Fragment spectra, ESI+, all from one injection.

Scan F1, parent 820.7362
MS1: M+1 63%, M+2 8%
521.457, 698 = C33H61O4+
522.459, 322
523.458, 159
547.465, 291
547.477, 257 = C35H63O4+
549.487, 999 = C35H65O4+
549.500, 263
550.485, 158 = C34H64NO4+
551.491, 136
575.501, 263 = C37H67O4+
603.536, 195 = C39H71O4+
727.383, 107
797.818, 115
820.745, 147 = precursor
Result: The ion is C51H98NO6+. Retention time: 753 s. Collision energy 15.

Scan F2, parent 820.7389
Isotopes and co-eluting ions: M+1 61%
186.982, 96
265.252, 105 = C18H33O+
305.208, 112
521.456, 297 = C33H61O4+
522.451, 150 = C32H60NO4+
522.470, 112
523.472, 78 = C33H63O4+
524.615, 80
549.487, 999 = C35H65O4+
550.149, 87
550.492, 169
551.501, 108 = C35H67O4+
603.528, 140
820.743, 185 = precursor
Result: Lipid: TG 48:2 (C51H94O6, [M+NH4]+). Retention time: 697 s. Collision energy 15.

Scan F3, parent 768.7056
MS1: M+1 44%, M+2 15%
468.411, 83
495.375, 87
495.439, 527 = C31H59O4+
496.442, 462
497.452, 99
509.451, 101
510.460, 86
523.470, 999 = C33H63O4+
524.466, 102 = C32H62NO4+
524.473, 261
524.486, 202
525.478, 105
551.502, 107 = C35H67O4+
579.524, 130
Result: triacylglycerol; TG 44:0; C47H90O6; [M+NH4]+. Only the total of carbons and double bonds is known. Retention time: 769 s. Collision energy 15.

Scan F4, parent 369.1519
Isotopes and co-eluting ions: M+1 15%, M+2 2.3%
107.087, 19
174.039, 19
181.011, 25 = C6H6NaO5+
193.120, 568 = C10H18NaO2+
194.124, 60
199.022, 84 = C6H8NaO6+
217.030, 26 = C6H10NaO7+
217.036, 20
369.152, 999 = precursor
Result: Likely formula C16H26O8 ([M+Na]+, ion C16H26NaO8+). Retention time: 266 s. Collision energy 15.

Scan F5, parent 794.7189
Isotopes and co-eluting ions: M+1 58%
234.026, 300
345.906, 321
496.451, 412
521.449, 558
521.459, 999 = C33H61O4+
523.469, 776 = C33H63O4+
524.477, 674
535.470, 701 = C34H63O4+
536.466, 312 = C33H62NO4+
538.486, 321 = C33H64NO4+
549.488, 578 = C35H65O4+
563.495, 377
592.628, 439
657.944, 289
Result: The ion is best explained as C49H96NO6+. Retention time: 678 s. Collision energy 15.

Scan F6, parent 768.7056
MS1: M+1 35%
198.038, 189
467.373, 155
495.439, 999 = C31H59O4+
496.443, 291
496.449, 146
508.409, 142
509.457, 457 = C32H61O4+
523.470, 714 = C33H63O4+
524.476, 195
561.964, 148
599.501, 145
626.321, 158
634.268, 226
757.608, 136
Result: triacylglycerol; TG 44:0; C47H90O6; [M+NH4]+. Retention time: 698 s. Collision energy 15.

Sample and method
MS platform: Waters SYNAPT G2-S
